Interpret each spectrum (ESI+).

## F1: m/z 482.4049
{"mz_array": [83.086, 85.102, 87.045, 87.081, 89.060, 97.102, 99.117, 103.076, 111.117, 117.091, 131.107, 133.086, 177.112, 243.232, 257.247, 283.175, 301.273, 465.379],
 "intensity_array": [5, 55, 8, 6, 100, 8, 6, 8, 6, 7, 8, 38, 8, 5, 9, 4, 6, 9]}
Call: Likely formula C25H52O7 ([M+NH4]+, ion C25H56NO7+). Likely class: Organooxygen compounds. Confidence 0.95. It comes off at 11.0 min.
Possible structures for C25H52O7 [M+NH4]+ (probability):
CCCCCCCCCCCCCOCCOCCOCCOCCOCCOCCO: 0.30
CC(C)CCCCCCCCCCOCCOCCOCCOCCOCCOCCO: 0.09
none of these: 0.61
Peaks:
465.379 C25H53O7+
283.175 C12H27O7+
257.247 C16H33O2+
243.232 C15H31O2+
131.107 C7H15O2+
117.091 C6H13O2+
111.117 C8H15+
103.076 C5H11O2+
99.117 C7H15+
97.102 C7H13+
87.081 C5H11O+
87.045 C4H7O2+
85.102 C6H13+
83.086 C6H11+

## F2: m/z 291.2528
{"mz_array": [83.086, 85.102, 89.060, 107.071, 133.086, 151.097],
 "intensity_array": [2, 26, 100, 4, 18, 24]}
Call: Composition C16H35O4+; not identified further. Likely class: Organooxygen compounds. Confidence 1.00. It comes off at 10.4 min.
Peaks:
151.097 C6H15O4+
85.102 C6H13+

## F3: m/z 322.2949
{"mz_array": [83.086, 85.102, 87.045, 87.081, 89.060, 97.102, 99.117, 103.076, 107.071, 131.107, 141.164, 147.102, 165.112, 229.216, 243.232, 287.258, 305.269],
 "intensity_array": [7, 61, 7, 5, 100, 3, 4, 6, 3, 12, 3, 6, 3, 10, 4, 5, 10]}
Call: Likely formula C17H36O4 ([M+NH4]+, ion C17H40NO4+). Likely class: Organooxygen compounds. Confidence 0.99. It comes off at 10.6 min.
Possible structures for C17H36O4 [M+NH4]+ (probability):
CCCCCCCCCCOCCOCCOCC(C)O (in silico): 0.16
none of these: 0.84
Peaks:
305.269 C17H37O4+
287.258 C17H35O3+
243.232 C15H31O2+
229.216 C14H29O2+
147.102 C7H15O3+
131.107 C7H15O2+
103.076 C5H11O2+
87.081 C5H11O+
87.045 C4H7O2+
85.102 C6H13+
83.086 C6H11+

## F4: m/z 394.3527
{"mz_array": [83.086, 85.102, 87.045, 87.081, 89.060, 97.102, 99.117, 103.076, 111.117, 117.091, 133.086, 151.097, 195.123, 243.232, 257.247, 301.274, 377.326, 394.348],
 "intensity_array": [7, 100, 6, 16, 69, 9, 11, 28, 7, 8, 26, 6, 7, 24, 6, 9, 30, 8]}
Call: Likely formula C21H44O5 ([M+NH4]+, ion C21H48NO5+). Likely class: Organooxygen compounds. Confidence 0.98. It comes off at 11.1 min.
Possible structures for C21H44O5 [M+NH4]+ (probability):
2-[2-[2-(2-tridecoxyethoxy)ethoxy]ethoxy]ethanol, CCCCCCCCCCCCCOCCOCCOCCOCCO: 0.27
CCCCCCCCCCCCOCCCOCCOCCOCCO (in silico): 0.04
none of these: 0.69
Peaks:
377.326 C21H45O5+
301.274 C18H37O3+
195.123 C8H19O5+
151.097 C6H15O4+
117.091 C6H13O2+
111.117 C8H15+
103.076 C5H11O2+
99.117 C7H15+
97.102 C7H13+
87.081 C5H11O+
87.045 C4H7O2+
85.102 C6H13+
83.086 C6H11+

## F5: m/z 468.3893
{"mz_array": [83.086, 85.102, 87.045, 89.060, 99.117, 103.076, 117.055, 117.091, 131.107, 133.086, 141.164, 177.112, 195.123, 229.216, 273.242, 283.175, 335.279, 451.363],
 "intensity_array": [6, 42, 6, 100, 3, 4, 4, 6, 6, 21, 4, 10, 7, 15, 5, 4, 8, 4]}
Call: Likely formula C24H50O7 ([M+NH4]+, ion C24H54NO7+). Likely class: Organooxygen compounds. Confidence 0.99. It comes off at 10.6 min.
Peaks:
451.363 C24H51O7+
335.279 C18H39O5+
229.216 C14H29O2+
195.123 C8H19O5+
131.107 C7H15O2+
117.091 C6H13O2+
117.055 C5H9O3+
103.076 C5H11O2+
87.045 C4H7O2+
85.102 C6H13+
83.086 C6H11+

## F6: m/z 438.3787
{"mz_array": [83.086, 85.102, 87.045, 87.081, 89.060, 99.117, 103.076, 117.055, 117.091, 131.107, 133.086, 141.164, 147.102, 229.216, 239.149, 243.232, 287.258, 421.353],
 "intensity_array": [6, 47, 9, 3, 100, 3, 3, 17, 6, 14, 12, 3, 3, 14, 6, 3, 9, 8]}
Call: Likely formula C23H48O6 ([M+NH4]+, ion C23H52NO6+). Likely class: Organooxygen compounds. Confidence 0.95. It comes off at 10.9 min.
Peaks:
421.353 C23H49O6+
239.149 C10H23O6+
229.216 C14H29O2+
131.107 C7H15O2+
117.091 C6H13O2+
117.055 C5H9O3+
87.045 C4H7O2+
85.102 C6H13+
83.086 C6H11+

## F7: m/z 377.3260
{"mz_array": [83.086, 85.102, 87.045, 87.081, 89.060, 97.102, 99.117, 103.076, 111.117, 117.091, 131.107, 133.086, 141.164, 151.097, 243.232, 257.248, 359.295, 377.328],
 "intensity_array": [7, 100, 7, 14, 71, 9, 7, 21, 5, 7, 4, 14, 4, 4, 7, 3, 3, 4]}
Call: Likely formula C21H44O5 ([M+H]+, ion C21H45O5+). Likely class: Organooxygen compounds. Confidence 1.00. It comes off at 11.1 min.
Peaks:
377.328 C21H45O5+ precursor
243.232 C15H31O2+
117.091 C6H13O2+
111.117 C8H15+
103.076 C5H11O2+
99.117 C7H15+
97.102 C7H13+
87.081 C5H11O+
87.045 C4H7O2+
85.102 C6H13+
83.086 C6H11+

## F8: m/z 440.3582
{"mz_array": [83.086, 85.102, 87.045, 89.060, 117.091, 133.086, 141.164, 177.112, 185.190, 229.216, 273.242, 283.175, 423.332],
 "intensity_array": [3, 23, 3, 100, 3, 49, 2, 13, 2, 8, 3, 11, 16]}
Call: Likely formula C22H46O7 ([M+NH4]+, ion C22H50NO7+). Likely class: Organooxygen compounds. Confidence 1.00. It comes off at 10.4 min.
Possible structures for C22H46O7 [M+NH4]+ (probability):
CCCCCCCCCCOCCOCCOCCOCCOCCOCCO: 0.45
CC(C)CCCCCCCOCCOCCOCCOCCOCCOCCO: 0.06
none of these: 0.49
Peaks:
423.332 C22H47O7+
283.175 C12H27O7+
229.216 C14H29O2+
177.112 C8H17O4+
133.086 C6H13O3+
89.060 C4H9O2+
85.102 C6H13+

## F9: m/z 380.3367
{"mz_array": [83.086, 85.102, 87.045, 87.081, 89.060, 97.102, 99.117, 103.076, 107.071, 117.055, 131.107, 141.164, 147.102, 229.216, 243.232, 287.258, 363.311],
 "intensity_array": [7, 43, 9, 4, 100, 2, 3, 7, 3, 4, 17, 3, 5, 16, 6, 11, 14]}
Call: [M+NH4]+ of C20H42O5: 3,6,9,12-Tetraoxatetracosan-1-ol, CCCCCCCCCCCCOCCOCCOCCOCCO, or an isomer much like it. Likely class: Organooxygen compounds. Confidence 0.91. It comes off at 10.8 min.
Possible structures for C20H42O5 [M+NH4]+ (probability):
3,6,9,12-Tetraoxatetracosan-1-ol, CCCCCCCCCCCCOCCOCCOCCOCCO: 0.32
CCCCCCCCCCOCCOCCOCC(C)OCC(C)O (in silico): 0.07
none of these: 0.61
Peaks:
363.311 C20H43O5+
287.258 C17H35O3+
147.102 C7H15O3+
131.107 C7H15O2+
103.076 C5H11O2+
87.081 C5H11O+
87.045 C4H7O2+
85.102 C6H13+
83.086 C6H11+

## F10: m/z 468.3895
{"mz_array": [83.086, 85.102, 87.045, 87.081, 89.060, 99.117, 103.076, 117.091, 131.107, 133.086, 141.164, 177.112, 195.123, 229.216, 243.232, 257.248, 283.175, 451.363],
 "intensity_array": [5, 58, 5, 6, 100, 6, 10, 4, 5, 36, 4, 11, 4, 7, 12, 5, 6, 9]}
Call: Likely formula C24H50O7 ([M+NH4]+, ion C24H54NO7+). Likely class: Organooxygen compounds. Confidence 0.97. It comes off at 10.8 min.
Possible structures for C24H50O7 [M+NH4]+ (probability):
CCCCCCCCCCOCC(C)OCC(C)OCCOCCOCCOCCO (in silico): 0.15
none of these: 0.85
Peaks:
451.363 C24H51O7+
283.175 C12H27O7+
257.248 C16H33O2+
243.232 C15H31O2+
229.216 C14H29O2+
195.123 C8H19O5+
141.164 C10H21+
131.107 C7H15O2+
117.091 C6H13O2+
103.076 C5H11O2+
99.117 C7H15+
87.081 C5H11O+
87.045 C4H7O2+
85.102 C6H13+
83.086 C6H11+

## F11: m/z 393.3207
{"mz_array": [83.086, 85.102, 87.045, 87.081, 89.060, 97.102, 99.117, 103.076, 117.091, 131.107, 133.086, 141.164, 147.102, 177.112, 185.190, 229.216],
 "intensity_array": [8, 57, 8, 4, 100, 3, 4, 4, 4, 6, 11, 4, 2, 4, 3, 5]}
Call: Likely formula C21H44O6 ([M+H]+, ion C21H45O6+). Likely class: Organooxygen compounds. Confidence 0.99. It comes off at 10.5 min.
Peaks:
229.216 C14H29O2+
141.164 C10H21+
131.107 C7H15O2+
99.117 C7H15+
87.081 C5H11O+
87.045 C4H7O2+
85.102 C6H13+
83.086 C6H11+

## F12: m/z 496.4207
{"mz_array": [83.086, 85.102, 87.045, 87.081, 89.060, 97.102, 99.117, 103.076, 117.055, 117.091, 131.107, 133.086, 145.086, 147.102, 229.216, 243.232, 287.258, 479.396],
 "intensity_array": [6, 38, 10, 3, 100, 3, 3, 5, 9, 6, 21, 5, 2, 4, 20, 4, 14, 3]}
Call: Likely formula C26H54O7 ([M+NH4]+, ion C26H58NO7+). Likely class: Organooxygen compounds. Confidence 0.99. It comes off at 11.1 min.
Peaks:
229.216 C14H29O2+
147.102 C7H15O3+
131.107 C7H15O2+
117.091 C6H13O2+
117.055 C5H9O3+
103.076 C5H11O2+
87.045 C4H7O2+
85.102 C6H13+
83.086 C6H11+

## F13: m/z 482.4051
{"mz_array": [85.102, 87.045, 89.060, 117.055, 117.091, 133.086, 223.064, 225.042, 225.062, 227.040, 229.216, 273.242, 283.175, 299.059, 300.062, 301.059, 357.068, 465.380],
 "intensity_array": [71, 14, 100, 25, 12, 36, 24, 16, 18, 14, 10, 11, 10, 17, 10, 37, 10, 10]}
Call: Likely formula C25H52O7 ([M+NH4]+, ion C25H56NO7+). Likely class: Organooxygen compounds. Confidence 0.96. It comes off at 10.8 min.
Peaks:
465.380 C25H53O7+
283.175 C12H27O7+
229.216 C14H29O2+
117.091 C6H13O2+
117.055 C5H9O3+
87.045 C4H7O2+
85.102 C6H13+

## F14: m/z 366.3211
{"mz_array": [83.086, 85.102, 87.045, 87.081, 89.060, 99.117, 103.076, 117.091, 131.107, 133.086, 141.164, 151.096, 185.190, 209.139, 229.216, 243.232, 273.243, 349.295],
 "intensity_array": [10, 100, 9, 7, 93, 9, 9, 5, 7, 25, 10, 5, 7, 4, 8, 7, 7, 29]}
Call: Likely formula C19H40O5 ([M+NH4]+, ion C19H44NO5+). Likely class: Organooxygen compounds. Confidence 0.99. It comes off at 10.6 min.
Peaks:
349.295 C19H41O5+
273.243 C16H33O3+
209.139 C9H21O5+
185.190 C12H25O+
151.096 C6H15O4+
141.164 C10H21+
131.107 C7H15O2+
117.091 C6H13O2+
103.076 C5H11O2+
99.117 C7H15+
87.081 C5H11O+
87.045 C4H7O2+
85.102 C6H13+
83.086 C6H11+

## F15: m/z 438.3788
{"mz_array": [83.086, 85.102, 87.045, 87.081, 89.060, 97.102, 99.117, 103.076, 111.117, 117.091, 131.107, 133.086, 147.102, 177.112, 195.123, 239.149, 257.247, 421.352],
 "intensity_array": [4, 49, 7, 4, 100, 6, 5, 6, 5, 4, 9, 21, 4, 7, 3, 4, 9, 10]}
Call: Likely formula C23H48O6 ([M+NH4]+, ion C23H52NO6+). Likely class: Organooxygen compounds. Confidence 0.95. It comes off at 11.1 min.
Possible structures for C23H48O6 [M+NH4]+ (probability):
2-[2-[2-[2-(2-tridecoxyethoxy)ethoxy]ethoxy]ethoxy]ethanol, CCCCCCCCCCCCCOCCOCCOCCOCCOCCO: 0.30
none of these: 0.70
Peaks:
421.352 C23H49O6+
239.149 C10H23O6+
147.102 C7H15O3+
131.107 C7H15O2+
117.091 C6H13O2+
111.117 C8H15+
103.076 C5H11O2+
99.117 C7H15+
97.102 C7H13+
87.081 C5H11O+
87.045 C4H7O2+
85.102 C6H13+
83.086 C6H11+

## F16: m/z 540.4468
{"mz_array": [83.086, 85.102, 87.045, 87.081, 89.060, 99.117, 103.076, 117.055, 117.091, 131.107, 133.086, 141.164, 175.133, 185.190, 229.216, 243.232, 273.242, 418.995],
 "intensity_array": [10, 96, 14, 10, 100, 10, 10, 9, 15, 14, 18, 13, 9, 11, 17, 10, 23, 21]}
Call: Likely formula C28H58O8 ([M+NH4]+, ion C28H62NO8+). Likely class: Organooxygen compounds. Confidence 0.96. It comes off at 11.0 min.
Peaks:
273.242 C16H33O3+
243.232 C15H31O2+
229.216 C14H29O2+
185.190 C12H25O+
175.133 C9H19O3+
141.164 C10H21+
131.107 C7H15O2+
117.091 C6H13O2+
117.055 C5H9O3+
103.076 C5H11O2+
99.117 C7H15+
87.081 C5H11O+
87.045 C4H7O2+
85.102 C6H13+
83.086 C6H11+

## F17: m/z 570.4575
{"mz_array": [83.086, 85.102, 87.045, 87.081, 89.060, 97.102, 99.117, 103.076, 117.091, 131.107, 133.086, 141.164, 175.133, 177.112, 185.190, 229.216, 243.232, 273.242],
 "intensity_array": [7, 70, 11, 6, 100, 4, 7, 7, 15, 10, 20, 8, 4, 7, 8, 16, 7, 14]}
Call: Likely formula C29H60O9 ([M+NH4]+, ion C29H64NO9+). Likely class: Organooxygen compounds. Confidence 1.00. It comes off at 10.9 min.
Peaks:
273.242 C16H33O3+
243.232 C15H31O2+
229.216 C14H29O2+
185.190 C12H25O+
177.112 C8H17O4+
175.133 C9H19O3+
141.164 C10H21+
133.086 C6H13O3+
131.107 C7H15O2+
117.091 C6H13O2+
103.076 C5H11O2+
99.117 C7H15+
97.102 C7H13+
89.060 C4H9O2+
87.081 C5H11O+
87.045 C4H7O2+
85.102 C6H13+
83.086 C6H11+

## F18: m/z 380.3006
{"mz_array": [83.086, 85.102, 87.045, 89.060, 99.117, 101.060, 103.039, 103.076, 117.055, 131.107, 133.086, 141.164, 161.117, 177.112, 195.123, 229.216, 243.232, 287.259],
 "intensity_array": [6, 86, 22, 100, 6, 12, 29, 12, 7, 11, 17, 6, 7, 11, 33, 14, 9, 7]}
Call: Likely formula C19H38O6 ([M+NH4]+, ion C19H42NO6+). Confidence 0.98. It comes off at 10.5 min.
Peaks:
287.259 C17H35O3+
243.232 C15H31O2+
229.216 C14H29O2+
195.123 C8H19O5+
177.112 C8H17O4+
161.117 C8H17O3+
141.164 C10H21+
133.086 C6H13O3+
131.107 C7H15O2+
117.055 C5H9O3+
103.076 C5H11O2+
103.039 C4H7O3+
101.060 C5H9O2+
99.117 C7H15+
89.060 C4H9O2+
87.045 C4H7O2+
85.102 C6H13+
83.086 C6H11+

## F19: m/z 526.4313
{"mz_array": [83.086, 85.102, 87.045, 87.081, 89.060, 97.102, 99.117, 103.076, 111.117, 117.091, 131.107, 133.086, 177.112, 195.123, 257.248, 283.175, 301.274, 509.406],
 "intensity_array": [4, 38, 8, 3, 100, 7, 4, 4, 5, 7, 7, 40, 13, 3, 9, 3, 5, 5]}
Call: Likely formula C27H56O8 ([M+NH4]+, ion C27H60NO8+). Likely class: Organooxygen compounds. Confidence 0.92. It comes off at 11.0 min.
Possible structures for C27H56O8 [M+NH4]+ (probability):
CCCCCCCCCCCCCOCCOCCOCCOCCOCCOCCOCCO: 0.19
CCCCCCCCCCCC(C)OCCOCCOCCOCCOCCOCCOCCO (in silico): 0.10
none of these: 0.71
Peaks:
509.406 C27H57O8+
257.248 C16H33O2+
131.107 C7H15O2+
117.091 C6H13O2+
111.117 C8H15+
103.076 C5H11O2+
99.117 C7H15+
97.102 C7H13+
87.045 C4H7O2+
85.102 C6H13+
83.086 C6H11+

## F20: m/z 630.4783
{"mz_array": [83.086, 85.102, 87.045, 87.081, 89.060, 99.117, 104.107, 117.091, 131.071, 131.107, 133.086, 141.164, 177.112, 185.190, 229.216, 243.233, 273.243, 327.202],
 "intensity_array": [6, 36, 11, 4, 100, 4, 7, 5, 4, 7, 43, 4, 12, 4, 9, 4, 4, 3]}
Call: Composition C31H68NO11+; not identified further. Likely class: Organooxygen compounds. Confidence 1.00. It comes off at 10.5 min.
Peaks:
243.233 C15H31O2+
229.216 C14H29O2+
177.112 C8H17O4+
133.086 C6H13O3+
131.107 C7H15O2+
131.071 C6H11O3+
117.091 C6H13O2+
99.117 C7H15+
89.060 C4H9O2+
87.081 C5H11O+
87.045 C4H7O2+
85.102 C6H13+
83.086 C6H11+

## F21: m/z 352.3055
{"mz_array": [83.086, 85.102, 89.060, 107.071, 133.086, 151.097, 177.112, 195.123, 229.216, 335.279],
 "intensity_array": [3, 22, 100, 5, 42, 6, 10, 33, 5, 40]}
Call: Likely formula C18H38O5 ([M+NH4]+, ion C18H42NO5+). Likely class: Organooxygen compounds. Confidence 0.99. It comes off at 10.4 min.
Possible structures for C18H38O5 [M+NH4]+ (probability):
2-[2-[2-(2-decoxyethoxy)ethoxy]ethoxy]ethanol, CCCCCCCCCCOCCOCCOCCOCCO: 0.37
2-[2-[2-[2-(8-methylnonoxy)ethoxy]ethoxy]ethoxy]ethanol, CC(C)CCCCCCCOCCOCCOCCOCCO: 0.05
none of these: 0.58
Peaks:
335.279 C18H39O5+
195.123 C8H19O5+
151.097 C6H15O4+
107.071 C4H11O3+
85.102 C6H13+

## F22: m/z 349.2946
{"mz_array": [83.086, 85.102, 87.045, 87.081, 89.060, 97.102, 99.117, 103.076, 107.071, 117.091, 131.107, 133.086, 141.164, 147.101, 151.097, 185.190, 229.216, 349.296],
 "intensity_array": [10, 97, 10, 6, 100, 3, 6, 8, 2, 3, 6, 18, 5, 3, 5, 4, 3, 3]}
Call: Composition C19H41O5+; not identified further. Likely class: Organooxygen compounds. Confidence 1.00. It comes off at 10.6 min.
Peaks:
349.296 C19H41O5+ precursor
151.097 C6H15O4+
141.164 C10H21+
131.107 C7H15O2+
103.076 C5H11O2+
99.117 C7H15+
87.081 C5H11O+
87.045 C4H7O2+
85.102 C6H13+
83.086 C6H11+

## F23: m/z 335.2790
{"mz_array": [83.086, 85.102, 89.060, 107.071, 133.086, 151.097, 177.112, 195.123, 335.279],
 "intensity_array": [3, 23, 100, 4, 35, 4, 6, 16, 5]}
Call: Composition C18H39O5+; not identified further. Likely class: Organooxygen compounds. Confidence 1.00. It comes off at 10.4 min.
Peaks:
335.279 C18H39O5+ precursor
195.123 C8H19O5+
151.097 C6H15O4+
107.071 C4H11O3+
85.102 C6H13+

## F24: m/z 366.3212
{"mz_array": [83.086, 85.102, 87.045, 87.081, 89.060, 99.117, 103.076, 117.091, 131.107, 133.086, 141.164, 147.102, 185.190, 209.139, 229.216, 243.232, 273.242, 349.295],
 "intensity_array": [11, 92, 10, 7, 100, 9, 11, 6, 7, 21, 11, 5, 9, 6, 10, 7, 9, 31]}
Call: Likely formula C19H40O5 ([M+NH4]+, ion C19H44NO5+). Likely class: Organooxygen compounds. Confidence 0.99. It comes off at 10.5 min.
Peaks:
349.295 C19H41O5+
273.242 C16H33O3+
209.139 C9H21O5+
185.190 C12H25O+
147.102 C7H15O3+
141.164 C10H21+
131.107 C7H15O2+
117.091 C6H13O2+
103.076 C5H11O2+
99.117 C7H15+
87.081 C5H11O+
87.045 C4H7O2+
85.102 C6H13+
83.086 C6H11+

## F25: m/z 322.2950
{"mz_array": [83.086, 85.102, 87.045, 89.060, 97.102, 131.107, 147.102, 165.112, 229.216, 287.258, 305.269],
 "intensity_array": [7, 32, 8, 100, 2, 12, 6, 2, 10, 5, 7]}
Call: Likely formula C17H36O4 ([M+NH4]+, ion C17H40NO4+). Likely class: Organooxygen compounds. Confidence 0.99. It comes off at 10.5 min.
Possible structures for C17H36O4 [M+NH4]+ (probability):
CCCCCCCCCCOCCOCCOCC(C)O (in silico): 0.16
none of these: 0.84
Peaks:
305.269 C17H37O4+
287.258 C17H35O3+
229.216 C14H29O2+
147.102 C7H15O3+
131.107 C7H15O2+
87.045 C4H7O2+
85.102 C6H13+
83.086 C6H11+

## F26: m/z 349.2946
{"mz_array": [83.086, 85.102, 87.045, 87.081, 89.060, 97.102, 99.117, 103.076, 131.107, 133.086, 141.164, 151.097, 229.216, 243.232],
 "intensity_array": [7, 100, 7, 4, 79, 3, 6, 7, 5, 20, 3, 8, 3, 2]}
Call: Composition C19H41O5+; not identified further. Likely class: Organooxygen compounds. Confidence 1.00. It comes off at 10.7 min.
Peaks:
151.097 C6H15O4+
131.107 C7H15O2+
103.076 C5H11O2+
99.117 C7H15+
87.081 C5H11O+
87.045 C4H7O2+
85.102 C6H13+
83.086 C6H11+

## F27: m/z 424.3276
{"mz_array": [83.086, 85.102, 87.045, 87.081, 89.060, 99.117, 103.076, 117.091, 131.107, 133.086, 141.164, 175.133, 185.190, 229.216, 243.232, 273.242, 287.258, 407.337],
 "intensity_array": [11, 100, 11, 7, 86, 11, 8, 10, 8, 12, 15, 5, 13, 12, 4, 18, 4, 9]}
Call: Likely formula C21H42O7 ([M+NH4]+, ion C21H46NO7+). Likely class: Carboxylic acids and derivatives. Confidence 0.90. It comes off at 10.7 min.
Possible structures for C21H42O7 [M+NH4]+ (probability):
CCCCCCCCCCCOCCOCCOCCOCCOCC(=O)O: 0.34
CCCCCCCCCCCOC(=O)COCCOCCOCCOCCO (in silico): 0.03
none of these: 0.63
Peaks:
287.258 C17H35O3+
273.242 C16H33O3+
243.232 C15H31O2+
229.216 C14H29O2+
185.190 C12H25O+
175.133 C9H19O3+
141.164 C10H21+
133.086 C6H13O3+
131.107 C7H15O2+
117.091 C6H13O2+
103.076 C5H11O2+
99.117 C7H15+
89.060 C4H9O2+
87.081 C5H11O+
87.045 C4H7O2+
85.102 C6H13+
83.086 C6H11+

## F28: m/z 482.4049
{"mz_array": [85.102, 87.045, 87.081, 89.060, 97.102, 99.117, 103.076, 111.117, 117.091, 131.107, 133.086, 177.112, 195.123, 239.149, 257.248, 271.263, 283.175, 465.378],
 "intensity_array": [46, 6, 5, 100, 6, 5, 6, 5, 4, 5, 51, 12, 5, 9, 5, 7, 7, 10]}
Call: Likely formula C25H52O7 ([M+NH4]+, ion C25H56NO7+). Likely class: Organooxygen compounds. Confidence 0.96. It comes off at 11.1 min.
Possible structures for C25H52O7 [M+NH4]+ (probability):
CCCCCCCCCCCCCOCCOCCOCCOCCOCCOCCO: 0.30
CC(C)CCCCCCCCCCOCCOCCOCCOCCOCCOCCO: 0.09
none of these: 0.61
Peaks:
283.175 C12H27O7+
257.248 C16H33O2+
239.149 C10H23O6+
195.123 C8H19O5+
131.107 C7H15O2+
117.091 C6H13O2+
111.117 C8H15+
103.076 C5H11O2+
99.117 C7H15+
97.102 C7H13+
87.081 C5H11O+
87.045 C4H7O2+
85.102 C6H13+

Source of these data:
Source given for the study: environmental samples
Acquired on: Q Exactive
Preparation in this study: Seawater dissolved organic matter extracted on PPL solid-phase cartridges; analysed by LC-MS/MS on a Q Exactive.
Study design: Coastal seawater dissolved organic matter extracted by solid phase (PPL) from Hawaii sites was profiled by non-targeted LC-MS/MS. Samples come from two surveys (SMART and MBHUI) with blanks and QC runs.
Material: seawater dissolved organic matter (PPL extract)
Setting: coastal survey (SMART)
Extract: PPL solid phase extraction
Study: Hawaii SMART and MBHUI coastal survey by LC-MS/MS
